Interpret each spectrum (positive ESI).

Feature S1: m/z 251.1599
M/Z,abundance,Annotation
72.0810,100,C4H10N+
114.8931,70,
251.1601,46,precursor
216.1233,27,C10H18NO4+ (loss of H2O + NH3)
198.1123,25,C10H16NO3+ (loss of 2 H2O + NH3)
215.1394,15,C10H19N2O3+ (loss of 2 H2O)
233.1494,11,C10H21N2O4+ (loss of H2O)
70.0655,7,C4H8N+
209.0090,6,
84.0807,6,C5H10N+
89.1073,4,C4H13N2+
149.0119,4,
216.1425,4,
234.1329,4,
Annotation?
Ion C10H23N2O5+, likely [M+H]+ of C10H22N2O5; structure open. Retention 15 s.
Ranked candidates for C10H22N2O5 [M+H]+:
  0.08 NCCCCNCC(=O)C(O)C(O)C(O)CO (in silico)
  0.05 NCCCCNCC1(O)OCC(O)C(O)C1O (in silico)
  0.04 NCCCCNCC1(O)OC(CO)C(O)C1O (in silico)
  0.83 none of these

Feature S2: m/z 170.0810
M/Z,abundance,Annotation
152.0706,100,C8H10NO2+ (loss of H2O)
170.0807,50,precursor
134.0600,23,C8H8NO+ (loss of 2 H2O)
108.0444,10,C6H6NO+ (loss of C2H6O2)
126.0550,9,C6H8NO2+ (loss of C2H4O)
153.0747,5,
124.0760,3,
153.1018,2,
109.0760,2,
What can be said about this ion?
Ion formula C8H12NO3+; adduct and structure open. Class: Pyridines and derivatives. Retention 18 s.

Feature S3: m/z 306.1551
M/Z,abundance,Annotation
306.1552,100,precursor
288.1444,61,C13H22NO6+ (loss of H2O)
270.1329,26,C13H20NO5+ (loss of 2 H2O)
130.0863,11,C6H12NO2+
101.0598,10,C5H9O2+
210.1123,7,C11H16NO3+ (loss of C2H8O4)
141.0546,7,C7H9O3+
81.0336,6,C5H5O+
258.1326,5,C12H20NO5+ (loss of CH4O2)
289.1472,5,
84.0809,5,C5H10N+
70.0655,4,C4H8N+
240.1252,4,
112.0506,4,
150.0905,4,C9H12NO+
116.0701,4,C5H10NO2+
95.0490,4,C6H7O+
208.9412,3,
85.0284,3,C4H5O2+
209.8780,3,
269.2659,3,
136.9176,3,
231.8430,3,
65.0501,2,
60.9754,2,
Which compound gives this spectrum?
Ion formula C13H24NO7+; adduct and structure open. Retention 20 s.

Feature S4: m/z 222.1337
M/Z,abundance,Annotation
222.1331,100,precursor
72.0811,67,C4H10N+
204.1227,42,C9H18NO4+ (loss of H2O)
186.1124,35,C9H16NO3+ (loss of 2 H2O)
101.0595,29,C5H9O2+
112.0754,17,C6H10NO+
130.0859,14,C6H12NO2+ (loss of C3H8O3)
87.0441,14,C4H7O2+
168.1018,12,C9H14NO2+ (loss of 3 H2O)
84.0809,11,C5H10N+
160.0968,11,C7H14NO3+ (loss of C2H6O2)
58.0655,10,C3H8N+
126.0547,10,C6H8NO2+ (loss of C3H12O3)
136.0613,10,C4H10NO4+ (loss of C5H10O)
158.0808,10,C7H12NO3+ (loss of C2H8O2)
168.0650,10,
137.0711,9,
100.0755,9,C5H10NO+
186.0759,9,
104.0702,8,C4H10NO2+
86.0602,8,C4H8NO+
204.0871,8,
123.0553,7,
122.0597,7,C7H8NO+
187.1146,7,
102.0550,7,C4H8NO2+
142.0859,6,C7H12NO2+ (loss of C2H8O3)
60.0448,6,C2H6NO+
Annotation?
Ion C9H20NO5+, likely [M+H]+ of C9H19NO5; structure open. Retention 20 s.
Ranked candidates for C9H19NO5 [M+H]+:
  0.17 O=C(O)CCCCNCC(O)C(O)CO (in silico)
  0.06 O=C(O)CCCCNC(CO)(CO)CO
  0.03 OCCC(CCO)=NC(CO)(CO)CO
  0.74 none of these

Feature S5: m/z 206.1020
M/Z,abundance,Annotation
206.1037,100,precursor
60.0449,52,C2H6NO+
72.0811,44,C4H10N+
188.0925,30,C8H14NO4+ (loss of H2O)
145.1051,29,
188.1289,28,
74.0606,28,C3H8NO+
84.0810,26,C5H10N+
142.0862,26,C7H12NO2+ (loss of CH2O2 + H2O)
86.0602,24,C4H8NO+
160.0968,24,C7H14NO3+ (loss of CH2O2)
118.0862,22,C5H12NO2+ (loss of C3H4O3)
130.0865,21,C6H12NO2+ (loss of C2H4O3)
87.0441,21,C4H7O2+
159.1131,17,
170.0813,17,C8H12NO3+ (loss of 2 H2O)
187.1159,16,
71.0494,14,C4H7O+
142.0499,14,C6H8NO3+ (loss of C2H8O2)
160.1331,13,
101.0599,13,C5H9O2+
100.0756,12,C5H10NO+
70.0655,12,C4H8N+
112.0754,12,C6H10NO+ (loss of C2H6O4)
124.0755,12,C7H10NO+ (loss of CH6O4)
146.0811,12,C6H12NO3+ (loss of C2H4O2)
144.1025,11,C7H14NO2+ (loss of CH2O3)
116.0704,11,C5H10NO2+ (loss of C3H6O3)
What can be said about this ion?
Ion C8H16NO5+, likely [M+H]+ of C8H15NO5; structure open. Class: Carboxylic acids and derivatives. Retention 21 s.

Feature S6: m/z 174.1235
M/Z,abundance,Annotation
174.1240,100,precursor
87.0441,31,C4H7O2+ (loss of C3H9N3)
71.0607,22,C3H7N2+
57.0452,19,C2H5N2+
104.0705,17,C4H10NO2+ (loss of C3H6N2)
143.0815,10,C6H11N2O2+ (loss of CH5N)
128.1070,8,
70.0654,6,C4H8N+
125.0709,5,C6H9N2O+ (loss of CH7NO)
86.0601,4,C4H8NO+ (loss of C3H8N2O)
116.0706,4,C5H10NO2+ (loss of C2H6N2)
60.0560,4,
88.0869,3,C3H10N3+ (loss of C4H6O2)
156.1017,3,
98.0964,3,C6H12N+ (loss of CH4N2O2)
128.0703,2,C6H10NO2+ (loss of CH6N2)
114.0550,2,C5H8NO2+ (loss of C2H8N2)
72.0810,2,C4H10N+
110.0962,2,
130.0976,1,C5H12N3O+ (loss of C2H4O)
146.0601,1,
84.0809,1,
56.9653,1,
129.1023,1,
84.9598,1,
156.0656,1,
158.0927,1,
118.0863,1,
Which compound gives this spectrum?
Ion C7H16N3O2+, likely [M+H]+ of C7H15N3O2; structure open. Retention 23 s.
Ranked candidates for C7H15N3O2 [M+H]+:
  0.21 CN=C(NC)NCCCC(=O)O (in silico)
  0.79 none of these

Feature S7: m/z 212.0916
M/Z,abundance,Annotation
194.0806,100,C10H12NO3+ (loss of H2O)
212.0909,69,precursor
70.0654,16,C4H8N+
152.0705,12,C8H10NO2+ (loss of C2H4O2)
193.9300,11,
166.0859,11,C9H12NO2+ (loss of CH2O2)
188.9247,8,
87.0441,6,C4H7O2+
176.0708,5,C10H10NO2+ (loss of 2 H2O)
195.0849,5,
126.0552,5,C6H8NO2+ (loss of C4H6O2)
116.0704,4,
108.0450,3,
170.9137,3,
97.0287,3,
96.0449,3,
85.0290,3,
98.9846,3,
126.0665,2,
111.0555,2,
110.0715,2,
101.0601,2,
Which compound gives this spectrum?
Ion formula C10H14NO4+; adduct and structure open. Retention 23 s.

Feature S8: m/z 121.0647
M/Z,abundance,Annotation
121.0647,100,precursor
93.0699,41,C7H9+ (loss of CO)
103.0542,33,C8H7+ (loss of H2O)
91.0542,23,C7H7+ (loss of CH2O)
97.0076,16,
95.0491,13,C6H7O+ (loss of C2H2)
78.9972,3,
74.0603,3,
105.0447,3,
53.0391,2,C4H5+ (loss of C4H4O)
104.0086,2,
112.0394,2,
94.0732,2,
99.0032,2,
84.9598,2,
110.0181,1,
56.0499,1,
104.0574,1,
77.0387,1,
60.9870,1,
94.0651,1,
65.0390,1,
Best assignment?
Ion formula C8H9O+; adduct and structure open. Retention 24 s.

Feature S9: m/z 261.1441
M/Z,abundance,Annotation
86.0965,100,C5H12N+
84.0809,23,C5H10N+
148.0602,21,C5H10NO4+
261.1467,12,precursor
144.1018,9,C7H14NO2+
129.1020,5,C6H13N2O+
130.0499,5,C5H8NO3+
101.0596,5,C5H9O2+
130.0862,5,C6H12NO2+
146.0922,4,
102.0550,3,
112.0755,3,
116.0705,3,
69.0702,3,
147.1127,3,
258.9369,3,
84.0445,3,
126.0916,2,
70.0653,2,
87.0996,2,
215.1395,2,
72.0810,2,
180.0656,2,
243.0784,2,
228.0969,2,
86.0601,2,
87.0440,2,
216.1237,2,
Which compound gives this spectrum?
Ion C11H21N2O5+, likely [M+H]+ of C11H20N2O5; structure open. Class: Carboxylic acids and derivatives. Retention 24 s.
Ranked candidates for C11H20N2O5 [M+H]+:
  0.11 Leu-Glu, CC(C)CC(N)C(=O)NC(CCC(=O)O)C(=O)O
  0.05 Isoleucylglutamate, CCC(C)C(N)C(=O)NC(CCC(=O)O)C(=O)O
  0.84 none of these

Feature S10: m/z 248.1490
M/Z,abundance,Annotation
248.1492,100,precursor
188.1280,61,C9H18NO3+ (loss of C2H4O2)
170.1174,43,C9H16NO2+ (loss of C2H6O3)
101.0597,26,C5H9O2+
230.1388,22,C11H20NO4+ (loss of H2O)
100.0756,22,C5H10NO+
212.1278,16,C11H18NO3+ (loss of 2 H2O)
88.0757,11,C4H10NO+
194.1175,10,C11H16NO2+ (loss of 3 H2O)
130.0863,8,C6H12NO2+
152.0707,6,C8H10NO2+ (loss of C3H12O3)
113.0595,6,C6H9O2+
86.0965,6,C5H12N+
152.1068,6,C9H14NO+ (loss of C2H8O4)
55.0547,6,C4H7+
118.0863,5,C5H12NO2+
112.0756,4,C6H10NO+
83.0491,4,C5H7O+
188.0933,4,
70.0655,4,C4H8N+
189.1310,4,
71.0494,4,C4H7O+
201.1313,3,
166.1228,2,
72.0810,2,
171.1207,2,
84.0809,2,
148.0966,2,
Which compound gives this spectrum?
Ion C11H22NO5+, likely [M+H]+ of C11H21NO5; structure open. Retention 24 s.

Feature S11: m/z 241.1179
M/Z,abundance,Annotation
241.1185,100,precursor
152.0705,27,C8H10NO2+ (loss of C3H7NO2)
182.0395,27,
101.0598,17,C5H9O2+
223.1076,12,C11H15N2O3+ (loss of H2O)
124.0757,11,C7H10NO+
124.0394,10,C6H6NO2+
140.0704,9,C7H10NO2+
87.0442,8,C4H7O2+
195.1129,8,C10H15N2O2+ (loss of CH2O2)
194.0804,8,C10H12NO3+ (loss of CH5NO)
84.0809,8,C5H10N+
141.0656,8,C6H9N2O2+
224.0910,7,C11H14NO4+ (loss of NH3)
55.0546,7,C4H7+
155.0814,7,C7H11N2O2+ (loss of C4H6O2)
142.0493,6,C6H8NO3+ (loss of C5H9NO)
70.0655,6,C4H8N+
111.0555,6,C5H7N2O+
152.0598,5,
181.0964,5,C9H13N2O2+ (loss of C2H4O2)
122.0602,5,C7H8NO+
140.0336,4,C6H6NO3+
84.0447,4,C4H6NO+
118.0870,4,C5H12NO2+
98.0967,3,C6H12N+
83.0491,3,C5H7O+
Identity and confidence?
Ion formula C11H17N2O4+; adduct and structure open. Retention 26 s.

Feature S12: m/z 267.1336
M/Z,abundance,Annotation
150.0549,100,C8H8NO2+
136.0617,61,
267.1341,50,precursor
101.0596,14,C5H9O2+
167.0815,14,C8H11N2O2+
55.0546,9,C4H7+
152.0566,6,
149.0712,5,C8H9N2O+
120.0806,5,C8H10N+
83.0492,5,C5H7O+
150.0757,4,C5H12NO4+
151.0588,4,
249.1237,3,
172.9523,3,
87.0442,3,
59.0496,2,
152.0689,2,
Which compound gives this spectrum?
Ion formula C13H19N2O4+; adduct and structure open. Another ion of the same compound would help confirm this. Retention 26 s.

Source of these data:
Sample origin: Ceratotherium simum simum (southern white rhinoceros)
MS platform: Q Exactive
Study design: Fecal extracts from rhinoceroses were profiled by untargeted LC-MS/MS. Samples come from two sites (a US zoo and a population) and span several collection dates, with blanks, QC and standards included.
Health: healthy
Extract: methanol-water (1:1)
Material: feces
Method: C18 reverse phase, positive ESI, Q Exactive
Setting: zoo
Latitude and longitude as deposited: 32.88 N, 117.23 W
Sex: female
Data set: SD Zoo - Rhino fecal samples 2019
